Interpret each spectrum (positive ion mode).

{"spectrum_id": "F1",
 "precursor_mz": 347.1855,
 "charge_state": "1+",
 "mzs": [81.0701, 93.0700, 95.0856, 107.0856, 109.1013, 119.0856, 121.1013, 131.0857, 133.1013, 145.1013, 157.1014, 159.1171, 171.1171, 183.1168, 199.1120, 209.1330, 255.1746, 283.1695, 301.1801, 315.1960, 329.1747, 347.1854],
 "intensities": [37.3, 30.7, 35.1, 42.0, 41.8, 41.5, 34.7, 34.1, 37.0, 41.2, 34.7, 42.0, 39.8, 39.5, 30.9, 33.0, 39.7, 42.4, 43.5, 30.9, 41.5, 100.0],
 "ann": ["C6H9+", "C7H9+", "C7H11+", "C8H11+", "C8H13+", "C9H11+", "C9H13+", "C10H11+", "C10H13+", "", "C12H13+", "C12H15+", "C13H15+", "C14H15+", "C14H15O+", "C16H17+", "C18H23O+ (loss of C2H4O4)", "C19H23O2+ (loss of CH2O2 + H2O)", "C19H25O3+ (loss of CH2O2)", "", "C20H25O4+ (loss of H2O)", "C20H27O5+ precursor"]}
Ion formula C20H27O5+; adduct and structure open. Elutes at 9.3 min.

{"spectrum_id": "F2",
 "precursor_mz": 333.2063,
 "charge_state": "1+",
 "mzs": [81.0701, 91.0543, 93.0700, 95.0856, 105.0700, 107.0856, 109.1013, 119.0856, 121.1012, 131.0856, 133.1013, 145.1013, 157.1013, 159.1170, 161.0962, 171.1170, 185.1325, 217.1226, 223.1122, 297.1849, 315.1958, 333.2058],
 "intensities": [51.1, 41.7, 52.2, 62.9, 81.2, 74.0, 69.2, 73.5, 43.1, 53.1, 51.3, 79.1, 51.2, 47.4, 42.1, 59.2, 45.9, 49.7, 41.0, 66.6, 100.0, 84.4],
 "ann": ["C6H9+", "", "C7H9+", "C7H11+", "C8H9+", "C8H11+", "C8H13+", "C9H11+", "C9H13+", "C10H11+", "C10H13+", "", "C12H13+", "C12H15+", "C11H13O+", "C13H15+", "C14H17+", "C14H17O2+", "", "C20H25O2+ (loss of 2 H2O)", "C20H27O3+ (loss of H2O)", "C20H29O4+ precursor"]}
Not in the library, but it fragments like 3,8,12,16-tetramethyl-7,18-dioxatricyclo[13.3.0.06,8]octadeca-2,11,15-trien-17-one (CC1=CCCC2(C)OC2CCC(C)=CC2OC(=O)C(C)=C2CC1) offset by +15.9949 = +O. Likely C20H28O4, observed as [M+H]+. The formula is firmer than the structure. Elutes at 9.3 min.

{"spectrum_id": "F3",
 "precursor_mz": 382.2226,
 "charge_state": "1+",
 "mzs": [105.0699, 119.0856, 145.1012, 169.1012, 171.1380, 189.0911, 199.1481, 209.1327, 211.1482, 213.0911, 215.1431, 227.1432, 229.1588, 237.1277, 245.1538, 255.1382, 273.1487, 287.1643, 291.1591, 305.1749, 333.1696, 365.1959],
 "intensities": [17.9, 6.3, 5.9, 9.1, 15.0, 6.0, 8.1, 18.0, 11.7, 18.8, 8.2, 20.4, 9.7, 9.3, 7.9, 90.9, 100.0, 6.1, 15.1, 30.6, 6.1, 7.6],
 "ann": ["C8H9+", "C9H11+", "", "C13H13+", "C10H19O2+", "C12H13O2+", "C15H19+", "C16H17+", "", "", "C15H19O+", "", "C16H21O+", "C17H17O+", "C16H21O2+", "C17H19O2+", "C17H21O3+", "C18H23O3+ (loss of C2H9NO3)", "C17H23O4+ (loss of C3H9NO2)", "C18H25O4+ (loss of C2H7NO2)", "C19H25O5+ (loss of CH7NO)", "C20H29O6+ (loss of NH3)"]}
C20H32NO6+; most likely C20H28O6 as [M+NH4]+. No structure assigned. Elutes at 9.3 min.

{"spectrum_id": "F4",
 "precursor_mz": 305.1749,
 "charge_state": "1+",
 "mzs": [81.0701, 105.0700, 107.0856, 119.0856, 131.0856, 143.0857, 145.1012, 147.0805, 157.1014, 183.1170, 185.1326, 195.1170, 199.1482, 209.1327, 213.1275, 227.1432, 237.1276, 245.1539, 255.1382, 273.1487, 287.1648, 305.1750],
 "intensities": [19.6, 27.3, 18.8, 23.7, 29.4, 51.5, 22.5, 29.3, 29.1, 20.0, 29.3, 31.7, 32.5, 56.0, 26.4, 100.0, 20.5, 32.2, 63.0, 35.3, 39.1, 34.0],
 "ann": ["C6H9+", "C8H9+", "C8H11+", "C9H11+", "C10H11+", "C11H11+", "", "C10H11O+", "C12H13+", "C14H15+", "C14H17+", "C15H15+", "C15H19+", "C16H17+ (loss of C2H8O4)", "C15H17O+ (loss of C3H8O3)", "C16H19O+ (loss of C2H6O3)", "C17H17O+ (loss of CH8O3)", "C16H21O2+ (loss of C2H4O2)", "C17H19O2+ (loss of CH6O2)", "C17H21O3+ (loss of CH4O)", "C18H23O3+ (loss of H2O)", "C18H25O4+ precursor"]}
Ion formula C18H25O4+; adduct and structure open. Elutes at 9.3 min.

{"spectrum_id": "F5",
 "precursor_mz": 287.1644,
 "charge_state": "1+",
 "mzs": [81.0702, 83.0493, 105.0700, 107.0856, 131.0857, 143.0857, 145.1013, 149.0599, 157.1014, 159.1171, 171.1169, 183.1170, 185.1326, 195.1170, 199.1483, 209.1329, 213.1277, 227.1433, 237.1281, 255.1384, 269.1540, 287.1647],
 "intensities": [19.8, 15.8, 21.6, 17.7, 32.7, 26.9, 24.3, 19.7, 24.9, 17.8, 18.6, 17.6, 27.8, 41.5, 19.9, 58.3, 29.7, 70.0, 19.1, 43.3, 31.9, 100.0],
 "ann": ["C6H9+", "C5H7O+", "C8H9+", "C8H11+", "C10H11+", "C11H11+", "", "C9H9O2+", "C12H13+", "C12H15+", "C13H15+", "C14H15+", "C14H17+", "C15H15+ (loss of C3H8O3)", "C15H19+ (loss of C3H4O3)", "C16H17+ (loss of C2H6O3)", "C15H17O+ (loss of C3H6O2)", "C16H19O+ (loss of C2H4O2)", "C17H17O+ (loss of CH6O2)", "C17H19O2+ (loss of CH4O)", "C18H21O2+ (loss of H2O)", "C18H23O3+ precursor"]}
Ion formula C18H23O3+; adduct and structure open. Elutes at 9.3 min.

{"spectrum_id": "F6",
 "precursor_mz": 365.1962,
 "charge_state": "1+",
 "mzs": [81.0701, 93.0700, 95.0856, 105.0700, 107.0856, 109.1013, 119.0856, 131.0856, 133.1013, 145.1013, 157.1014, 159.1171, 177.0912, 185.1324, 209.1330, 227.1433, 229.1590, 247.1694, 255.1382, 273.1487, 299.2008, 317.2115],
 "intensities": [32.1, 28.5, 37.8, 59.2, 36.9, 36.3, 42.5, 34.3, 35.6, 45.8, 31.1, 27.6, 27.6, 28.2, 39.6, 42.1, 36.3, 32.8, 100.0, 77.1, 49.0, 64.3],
 "ann": ["C6H9+", "C7H9+", "C7H11+", "C8H9+", "C8H11+", "C8H13+", "C9H11+", "C10H11+", "C10H13+", "", "C12H13+", "C12H15+", "C11H13O2+", "C14H17+", "", "C16H19O+", "C16H21O+", "C16H23O2+", "C17H19O2+", "C17H21O3+ (loss of C3H8O3)", "", ""]}
C20H29O6+; most likely C20H28O6 as [M+H]+. No structure assigned. Elutes at 9.3 min.

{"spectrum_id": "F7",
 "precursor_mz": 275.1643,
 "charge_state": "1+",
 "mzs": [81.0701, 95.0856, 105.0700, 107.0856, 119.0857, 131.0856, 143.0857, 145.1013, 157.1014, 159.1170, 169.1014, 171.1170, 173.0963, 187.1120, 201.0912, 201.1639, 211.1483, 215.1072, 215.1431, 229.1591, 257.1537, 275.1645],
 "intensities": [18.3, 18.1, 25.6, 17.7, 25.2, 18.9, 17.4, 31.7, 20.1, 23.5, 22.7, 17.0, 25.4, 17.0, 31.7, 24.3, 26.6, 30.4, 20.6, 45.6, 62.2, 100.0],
 "ann": ["C6H9+", "C7H11+", "C8H9+", "C8H11+", "C9H11+", "C10H11+", "C11H11+", "", "C12H13+", "C12H15+", "C13H13+", "C13H15+", "C12H13O+", "C13H15O+ (loss of C4H8O2)", "C13H13O2+ (loss of C4H10O)", "C15H21+ (loss of C2H2O3)", "C16H19+ (loss of CH2O2 + H2O)", "C14H15O2+ (loss of C3H8O)", "C15H19O+ (loss of C2H4O2)", "C16H21O+ (loss of CH2O2)", "C17H21O2+ (loss of H2O)", "C17H23O3+ precursor"]}
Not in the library, but it fragments like parthenolide (C=C1C(=O)OC2C1CCC(C)=CCCC1(C)OC21) offset by +26.0157 = +C2H2. Ion C17H23O3+, neutral C17H22O3. Likely change: C2H2 more (two carbons and a double bond). The formula is firmer than the structure. Elutes at 9.3 min.

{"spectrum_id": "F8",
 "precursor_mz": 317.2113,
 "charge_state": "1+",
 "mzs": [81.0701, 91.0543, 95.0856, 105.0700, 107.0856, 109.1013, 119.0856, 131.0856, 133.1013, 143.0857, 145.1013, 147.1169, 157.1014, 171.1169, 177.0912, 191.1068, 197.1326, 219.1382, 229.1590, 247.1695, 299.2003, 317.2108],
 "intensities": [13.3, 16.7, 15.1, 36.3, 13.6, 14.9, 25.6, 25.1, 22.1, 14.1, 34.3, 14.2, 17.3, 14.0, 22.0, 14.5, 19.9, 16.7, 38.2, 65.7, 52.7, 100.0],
 "ann": ["C6H9+", "C7H7+", "C7H11+", "C8H9+", "C8H11+", "C8H13+", "C9H11+", "C10H11+", "C10H13+", "C11H11+", "", "C11H15+", "C12H13+", "C13H15+", "C11H13O2+", "C12H15O2+", "C15H17+", "C14H19O2+ (loss of C6H10O)", "C16H21O+ (loss of C4H8O2)", "C16H23O2+ (loss of C4H6O)", "C20H27O2+ (loss of H2O)", "C20H29O3+ precursor"]}
Ion formula C20H29O3+; adduct and structure open. Elutes at 9.3 min.

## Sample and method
Source given for the study: environmental samples
MS platform: Q Exactive
Study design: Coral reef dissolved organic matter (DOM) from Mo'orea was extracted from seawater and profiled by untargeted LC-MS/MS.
Material: seawater DOM (PPL extract)
Method: Q Exactive LC-MS/MS, PPL extract
Setting: coral reef, Mo'orea
Data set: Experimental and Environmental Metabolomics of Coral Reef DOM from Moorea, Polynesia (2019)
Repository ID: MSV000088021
